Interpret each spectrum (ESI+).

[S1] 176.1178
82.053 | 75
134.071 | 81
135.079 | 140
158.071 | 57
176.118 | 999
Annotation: C10H14N3+; most likely C10H13N3 as [M+H]+. No structure assigned. Confidence 0.91. RT 2.9 min.
Peak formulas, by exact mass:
176.118 precursor
135.079 C7H9N3+•
134.071 C7H8N3+ (C3H6 lost)

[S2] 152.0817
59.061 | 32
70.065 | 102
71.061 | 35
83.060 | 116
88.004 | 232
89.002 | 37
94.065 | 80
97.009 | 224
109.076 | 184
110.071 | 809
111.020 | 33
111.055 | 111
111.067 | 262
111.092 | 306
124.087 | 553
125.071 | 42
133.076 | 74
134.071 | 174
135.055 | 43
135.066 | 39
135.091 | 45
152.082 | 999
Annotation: The ion is C7H10N3O+. Confidence 1.00. RT 5.7 min.
Ranked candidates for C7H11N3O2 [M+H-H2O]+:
3-amino-4-(1H-imidazol-5-yl)butanoic acid, NC(CC(=O)O)Cc1cnc[nH]1 0.30
1-Methyl-L-histidine, Cn1cnc(CC(N)C(=O)O)c1 0.04
something else 0.66
Peak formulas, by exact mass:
152.082 precursor
135.055 C7H7N2O+ (NH3 lost)
134.071 C7H8N3+ (H2O lost)
125.071 C6H9N2O+ (HCN lost)
124.087 C6H10N3+ (CO lost)
111.055 C5H7N2O+ (C2H3N lost)
110.071 C5H8N3+ (C2H2O lost)
109.076 C6H9N2+ (HNCO lost)
94.065 C6H8N+ (CH2N2O lost)
83.060 C4H7N2+ (C3H3NO lost)
71.061 C3H7N2+ (C4H3NO lost)
70.065 C4H8N+ (C3H2N2O lost)

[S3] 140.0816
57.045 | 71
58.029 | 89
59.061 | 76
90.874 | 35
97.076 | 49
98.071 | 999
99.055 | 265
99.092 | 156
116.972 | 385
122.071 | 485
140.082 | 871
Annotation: C6H10N3O+; most likely C6H9N3O as [M+H]+. No structure assigned. Likely class: Organonitrogen compounds. Confidence 0.94. RT 5.7 min.
Ranked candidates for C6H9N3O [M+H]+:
N-(2-methylpyrazol-3-yl)acetamide, CC(=O)Nc1ccnn1C 0.21
4-Amino-5-hydroxymethyl-2-methylpyrimidine, Cc1ncc(CO)c(=N)[nH]1 0.06
something else 0.73
Peak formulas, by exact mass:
140.082 precursor
122.071 C6H8N3+ (H2O lost)
99.055 C4H7N2O+ (C2H3N lost)
98.071 C4H8N3+ (C2H2O lost)
97.076 C5H9N2+ (HNCO lost)
59.061 C2H7N2+ (C4H3NO lost)
58.029 C2H4NO+ (C4H6N2 lost)
57.045 C2H5N2+ (C4H5NO lost)

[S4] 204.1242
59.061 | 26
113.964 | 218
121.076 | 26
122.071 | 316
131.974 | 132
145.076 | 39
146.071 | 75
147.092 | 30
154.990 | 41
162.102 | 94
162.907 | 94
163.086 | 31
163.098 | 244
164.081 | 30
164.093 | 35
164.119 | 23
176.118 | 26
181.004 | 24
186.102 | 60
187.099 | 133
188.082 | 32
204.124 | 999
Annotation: The ion is C10H14N5+. Confidence 0.99. RT 5.8 min.
Peak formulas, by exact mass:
204.124 precursor
187.099 C10H11N4+ (NH3 lost)
164.119 C9H14N3+ (CN2 lost)
164.093 C7H10N5+ (C3H4 lost)
163.098 C8H11N4+ (C2H3N lost)
162.102 C9H12N3+ (CH2N2 lost)
147.092 C9H11N2+ (CH3N3 lost)
146.071 C8H8N3+ (C2H6N2 lost)
145.076 C9H9N2+ (CH5N3 lost)
122.071 C6H8N3+ (C4H6N2 lost)
121.076 C7H9N2+ (C3H5N3 lost)
59.061 C2H7N2+ (C8H7N3 lost)

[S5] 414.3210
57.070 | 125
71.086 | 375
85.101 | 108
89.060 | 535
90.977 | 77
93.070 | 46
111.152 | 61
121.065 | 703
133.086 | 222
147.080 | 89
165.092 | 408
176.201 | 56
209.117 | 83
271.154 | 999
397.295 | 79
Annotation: The ion is C23H44NO5+. Confidence 1.00. RT 2.6 min.
Peak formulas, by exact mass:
397.295 C23H41O5+ (NH3 lost)
271.154 C14H23O5+ (C9H21N lost)
209.117 C12H17O3+
165.092 C10H13O2+
147.080 C10H11O+
121.065 C8H9O+
93.070 C7H9+
85.101 C6H13+
71.086 C5H11+
57.070 C4H9+

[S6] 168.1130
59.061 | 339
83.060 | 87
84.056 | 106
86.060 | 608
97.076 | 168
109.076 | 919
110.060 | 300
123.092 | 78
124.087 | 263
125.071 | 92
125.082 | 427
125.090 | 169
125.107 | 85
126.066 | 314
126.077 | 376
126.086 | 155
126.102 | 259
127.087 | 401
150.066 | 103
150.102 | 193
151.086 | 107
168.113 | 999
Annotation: The ion is C8H14N3O+. Confidence 0.99. RT 5.8 min.
Peak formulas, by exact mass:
168.113 precursor
151.086 C8H11N2O+ (NH3 lost)
150.102 C8H12N3+ (H2O lost)
127.087 C6H11N2O+ (C2H3N lost)
126.102 C6H12N3+ (C2H2O lost)
126.066 C5H8N3O+ (C3H6 lost)
125.107 C7H13N2+ (HNCO lost)
125.071 C6H9N2O+ (C2H5N lost)
124.087 C6H10N3+ (C2H4O lost)
123.092 C7H11N2+ (CH3NO lost)
110.060 C6H8NO+ (C2H6N2 lost)
109.076 C6H9N2+ (C2H5NO lost)
97.076 C5H9N2+ (C3H5NO lost)
86.060 C4H8NO+ (C4H6N2 lost)
84.056 C3H6N3+ (C5H8O lost)
83.060 C4H7N2+ (C4H7NO lost)
59.061 C2H7N2+ (C6H7NO lost)

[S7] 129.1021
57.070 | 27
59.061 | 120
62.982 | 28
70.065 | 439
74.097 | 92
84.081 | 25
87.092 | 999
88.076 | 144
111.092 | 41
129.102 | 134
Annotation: C6H13N2O+; most likely C6H12N2O as [M+H]+. No structure assigned. Confidence 0.97. RT 4.7 min.
Peak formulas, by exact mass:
129.102 precursor
111.092 C6H11N2+ (H2O lost)
88.076 C4H10NO+ (C2H3N lost)
87.092 C4H11N2+ (C2H2O lost)
74.097 C4H12N+ (C2HNO lost)
70.065 C4H8N+ (C2H5NO lost)
59.061 C2H7N2+ (C4H6O lost)

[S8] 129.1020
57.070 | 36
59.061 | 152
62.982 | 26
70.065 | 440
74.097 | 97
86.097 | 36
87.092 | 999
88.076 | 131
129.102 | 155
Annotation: The ion is C6H13N2O+. Confidence 1.00. RT 5.6 min.
Peak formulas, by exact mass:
129.102 precursor
88.076 C4H10NO+ (C2H3N lost)
87.092 C4H11N2+ (C2H2O lost)
74.097 C4H12N+ (C2HNO lost)
70.065 C4H8N+ (C2H5NO lost)
59.061 C2H7N2+ (C4H6O lost)

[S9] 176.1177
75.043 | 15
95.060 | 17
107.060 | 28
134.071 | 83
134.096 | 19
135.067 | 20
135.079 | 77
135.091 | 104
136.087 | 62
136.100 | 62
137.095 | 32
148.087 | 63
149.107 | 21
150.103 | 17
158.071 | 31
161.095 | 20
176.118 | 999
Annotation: The ion is C10H14N3+. Confidence 0.98. RT 5.7 min.
Peak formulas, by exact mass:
176.118 precursor
161.095 C9H11N3+•
150.103 C8H12N3+ (C2H2 lost)
149.107 C9H13N2+ (HCN lost)
148.087 C8H10N3+ (C2H4 lost)
136.100 C8H12N2+•
136.087 C7H10N3+ (C3H4 lost)
135.091 C8H11N2+ (C2H3N lost)
135.079 C7H9N3+•
134.096 C9H12N+ (CH2N2 lost)
134.071 C7H8N3+ (C3H6 lost)
107.060 C6H7N2+ (C4H7N lost)
95.060 C5H7N2+ (C5H7N lost)

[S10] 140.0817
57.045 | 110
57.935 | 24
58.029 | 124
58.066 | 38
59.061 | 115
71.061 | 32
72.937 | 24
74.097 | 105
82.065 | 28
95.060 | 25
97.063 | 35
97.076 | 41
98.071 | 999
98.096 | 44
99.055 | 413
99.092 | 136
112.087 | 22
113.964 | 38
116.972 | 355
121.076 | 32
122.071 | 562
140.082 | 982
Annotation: The ion is C6H10N3O+. Confidence 0.99. RT 3.0 min.
Peak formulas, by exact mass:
140.082 precursor
122.071 C6H8N3+ (H2O lost)
99.055 C4H7N2O+ (C2H3N lost)
98.071 C4H8N3+ (C2H2O lost)
97.076 C5H9N2+ (HNCO lost)
59.061 C2H7N2+ (C4H3NO lost)
58.029 C2H4NO+ (C4H6N2 lost)
57.045 C2H5N2+ (C4H5NO lost)

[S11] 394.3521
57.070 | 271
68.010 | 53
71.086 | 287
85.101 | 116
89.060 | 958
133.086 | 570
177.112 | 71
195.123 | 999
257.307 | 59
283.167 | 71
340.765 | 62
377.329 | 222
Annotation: C21H48NO5+; most likely C21H44O5 as [M+NH4]+. No structure assigned. Likely class: Organooxygen compounds. Confidence 0.97. RT 2.7 min.
Ranked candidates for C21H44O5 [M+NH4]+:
2-[2-[2-(2-tridecoxyethoxy)ethoxy]ethoxy]ethanol, CCCCCCCCCCCCCOCCOCCOCCOCCO 0.30
2-[2-[2-[2-(11-methyldodecoxy)ethoxy]ethoxy]ethoxy]ethanol, CC(C)CCCCCCCCCCOCCOCCOCCOCCO 0.05
something else 0.65
Peak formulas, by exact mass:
195.123 C8H19O5+ (C13H29N lost)
85.101 C6H13+
71.086 C5H11+
57.070 C4H9+

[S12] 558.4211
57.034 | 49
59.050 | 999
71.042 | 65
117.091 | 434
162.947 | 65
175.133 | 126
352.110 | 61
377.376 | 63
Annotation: [M+NH4]+ of C27H56O10: PPG (9), CC(O)COC(C)COC(C)COC(C)COC(C)COC(C)COC(C)COC(C)COC(C)CO, or an isomer much like it. Likely class: Organooxygen compounds. Confidence 0.93. RT 2.3 min.
Ranked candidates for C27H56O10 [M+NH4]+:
PPG (9), CC(O)COC(C)COC(C)COC(C)COC(C)COC(C)COC(C)COC(C)COC(C)CO 0.48
something else 0.52
Peak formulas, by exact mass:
377.376 C26H49O+ (CH11NO9 lost)
175.133 C9H19O3+
117.091 C6H13O2+
59.050 C3H7O+
57.034 C3H5O+

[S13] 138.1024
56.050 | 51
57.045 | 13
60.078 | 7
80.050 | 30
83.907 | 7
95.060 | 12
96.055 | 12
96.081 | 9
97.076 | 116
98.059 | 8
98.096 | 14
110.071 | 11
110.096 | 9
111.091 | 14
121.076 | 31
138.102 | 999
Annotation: The ion is C7H12N3+. Confidence 1.00. RT 5.7 min.
Peak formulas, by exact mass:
138.102 precursor
121.076 C7H9N2+ (NH3 lost)
111.091 C6H11N2+ (HCN lost)
110.071 C5H8N3+ (C2H4 lost)
98.096 C6H12N+ (CN2 lost)
97.076 C5H9N2+ (C2H3N lost)
96.081 C6H10N+ (CH2N2 lost)
96.055 C4H6N3+ (C3H6 lost)
95.060 C5H7N2+ (C2H5N lost)
80.050 C5H6N+ (C2H6N2 lost)
57.045 C2H5N2+ (C5H7N lost)
56.050 C3H6N+ (C4H6N2 lost)

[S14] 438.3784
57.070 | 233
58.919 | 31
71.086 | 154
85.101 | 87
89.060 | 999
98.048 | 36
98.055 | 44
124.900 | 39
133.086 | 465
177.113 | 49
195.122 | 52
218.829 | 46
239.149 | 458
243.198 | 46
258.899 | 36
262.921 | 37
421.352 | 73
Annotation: C23H52NO6+; most likely C23H48O6 as [M+NH4]+. No structure assigned. Likely class: Organooxygen compounds. Confidence 0.97. RT 2.7 min.
Ranked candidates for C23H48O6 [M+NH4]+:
2-[2-[2-[2-(2-tridecoxyethoxy)ethoxy]ethoxy]ethoxy]ethanol, CCCCCCCCCCCCCOCCOCCOCCOCCOCCO 0.30
something else 0.70
Peak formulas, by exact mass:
421.352 C23H49O6+ (NH3 lost)
239.149 C10H23O6+ (C13H29N lost)
195.122 C8H19O5+
85.101 C6H13+
71.086 C5H11+
57.070 C4H9+

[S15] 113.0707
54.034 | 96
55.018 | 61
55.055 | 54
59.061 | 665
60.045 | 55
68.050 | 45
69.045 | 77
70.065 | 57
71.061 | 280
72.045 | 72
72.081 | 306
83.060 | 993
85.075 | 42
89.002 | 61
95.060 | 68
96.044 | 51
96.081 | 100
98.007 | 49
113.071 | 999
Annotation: C5H9N2O+; most likely C5H8N2O as [M+H]+. No structure assigned. Confidence 0.91. RT 3.2 min.
Peak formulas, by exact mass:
113.071 precursor
96.044 C5H6NO+ (NH3 lost)
95.060 C5H7N2+ (H2O lost)
85.075 C4H9N2+ (CO lost)
83.060 C4H7N2+ (CH2O lost)
72.045 C3H6NO+ (C2H3N lost)
71.061 C3H7N2+ (C2H2O lost)
70.065 C4H8N+ (HNCO lost)
69.045 C3H5N2+ (C2H4O lost)
68.050 C4H6N+ (CH3NO lost)
60.045 C2H6NO+ (C3H3N lost)
59.061 C2H7N2+ (C3H2O lost)
55.055 C4H7+ (CH2N2O lost)
55.018 C3H3O+ (C2H6N2 lost)
54.034 C3H4N+ (C2H5NO lost)

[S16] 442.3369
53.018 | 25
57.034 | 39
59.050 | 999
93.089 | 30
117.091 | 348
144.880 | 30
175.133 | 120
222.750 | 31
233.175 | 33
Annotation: [M+NH4]+ of C21H44O8: PPG (7), CC(O)COC(C)COC(C)COC(C)COC(C)COC(C)COC(C)CO, or an isomer much like it. Likely class: Organooxygen compounds. Confidence 0.96. RT 2.2 min.
Ranked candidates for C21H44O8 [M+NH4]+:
PPG (7), CC(O)COC(C)COC(C)COC(C)COC(C)COC(C)COC(C)CO 0.42
CC(O)COCC(C)OCC(C)OCC(C)OCC(C)OCC(C)OCC(C)O 0.03
something else 0.55
Peak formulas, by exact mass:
175.133 C9H19O3+
117.091 C6H13O2+
59.050 C3H7O+

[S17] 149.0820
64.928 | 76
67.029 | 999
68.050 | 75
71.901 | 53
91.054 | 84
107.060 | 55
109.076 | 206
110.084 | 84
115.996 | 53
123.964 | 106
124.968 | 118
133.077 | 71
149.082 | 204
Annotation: The ion is C7H9N4+. Confidence 0.99. RT 4.7 min.
Peak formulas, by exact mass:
149.082 precursor
109.076 C6H9N2+ (CN2 lost)
107.060 C6H7N2+ (CH2N2 lost)
68.050 C4H6N+ (C3H3N3 lost)
67.029 C3H3N2+ (C4H6N2 lost)

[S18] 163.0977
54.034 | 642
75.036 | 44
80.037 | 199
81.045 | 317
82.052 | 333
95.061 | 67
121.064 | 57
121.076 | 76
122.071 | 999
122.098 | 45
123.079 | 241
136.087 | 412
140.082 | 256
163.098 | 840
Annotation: The ion is C8H11N4+. Confidence 1.00. RT 5.3 min.
Peak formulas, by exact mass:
163.098 precursor
136.087 C7H10N3+ (HCN lost)
123.079 C6H9N3+•
122.071 C6H8N3+ (C2H3N lost)
121.076 C7H9N2+ (CH2N2 lost)
95.061 C5H7N2+ (C3H4N2 lost)
81.045 C4H5N2+ (C4H6N2 lost)
80.037 C4H4N2+•
54.034 C3H4N+ (C5H7N3 lost)

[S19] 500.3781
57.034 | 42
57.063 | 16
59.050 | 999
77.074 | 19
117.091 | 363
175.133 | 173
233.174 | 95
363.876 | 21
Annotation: [M+NH4]+ of C24H50O9: PPG (8), CC(O)COC(C)COC(C)COC(C)COC(C)COC(C)COC(C)COC(C)CO, or an isomer much like it. Likely class: Organooxygen compounds. Confidence 0.98. RT 2.3 min.
Ranked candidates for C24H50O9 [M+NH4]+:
PPG (8), CC(O)COC(C)COC(C)COC(C)COC(C)COC(C)COC(C)COC(C)CO 0.36
CC(O)COC(C)COC(C)COC(C)COCC(C)OCC(C)OCC(C)OCC(C)O 0.06
something else 0.58
Peak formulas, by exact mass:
233.174 C12H25O4+
175.133 C9H19O3+
117.091 C6H13O2+
59.050 C3H7O+
57.034 C3H5O+

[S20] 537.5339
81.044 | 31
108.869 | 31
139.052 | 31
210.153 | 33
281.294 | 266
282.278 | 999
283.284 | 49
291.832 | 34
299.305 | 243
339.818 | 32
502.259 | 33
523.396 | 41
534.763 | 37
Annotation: C34H69N2O2+; most likely C34H68N2O2 as [M+H]+. No structure assigned. Likely class: Fatty Acyls. Confidence 0.98. RT 5.7 min.
Ranked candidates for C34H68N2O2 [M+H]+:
N-[2-(hexadecanoylamino)ethyl]hexadecanamide, CCCCCCCCCCCCCCCC(=O)NCCNC(=O)CCCCCCCCCCCCCCC 0.58
something else 0.42
Peak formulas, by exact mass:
299.305 C18H39N2O+
282.278 C18H36NO+
281.294 C18H37N2+

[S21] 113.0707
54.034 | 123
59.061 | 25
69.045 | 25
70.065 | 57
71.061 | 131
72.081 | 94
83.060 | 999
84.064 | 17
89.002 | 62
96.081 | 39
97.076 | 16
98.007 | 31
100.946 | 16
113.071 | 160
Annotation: C5H9N2O+; most likely C5H8N2O as [M+H]+. No structure assigned. Confidence 0.94. RT 4.0 min.
Peak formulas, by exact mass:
113.071 precursor
83.060 C4H7N2+ (CH2O lost)
71.061 C3H7N2+ (C2H2O lost)
70.065 C4H8N+ (HNCO lost)
54.034 C3H4N+ (C2H5NO lost)

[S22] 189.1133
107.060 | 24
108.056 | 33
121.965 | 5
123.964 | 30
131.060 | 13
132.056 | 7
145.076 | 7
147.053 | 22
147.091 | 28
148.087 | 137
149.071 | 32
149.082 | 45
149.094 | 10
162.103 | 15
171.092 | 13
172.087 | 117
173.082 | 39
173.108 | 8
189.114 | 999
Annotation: The ion is C10H13N4+. Confidence 1.00. RT 5.8 min.
Peak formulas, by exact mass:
189.114 precursor
173.082 C9H9N4+ (CH4 lost)
172.087 C10H10N3+ (NH3 lost)
162.103 C9H12N3+ (HCN lost)
149.082 C7H9N4+ (C3H4 lost)
148.087 C8H10N3+ (C2H3N lost)
147.091 C9H11N2+ (CH2N2 lost)
145.076 C9H9N2+ (CH4N2 lost)
132.056 C7H6N3+ (C3H7N lost)
131.060 C8H7N2+ (C2H6N2 lost)
108.056 C5H6N3+ (C5H7N lost)
107.060 C6H7N2+ (C4H6N2 lost)

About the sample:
Sample origin: Rattus norvegicus
Instrument: maXis
Method: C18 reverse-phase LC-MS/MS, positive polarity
Material: feces
Title: MJ2.1 Metaboloties - C18-LC-MS/MS - Positive polarity
Tags: MJ2.1 metabolites
Accession: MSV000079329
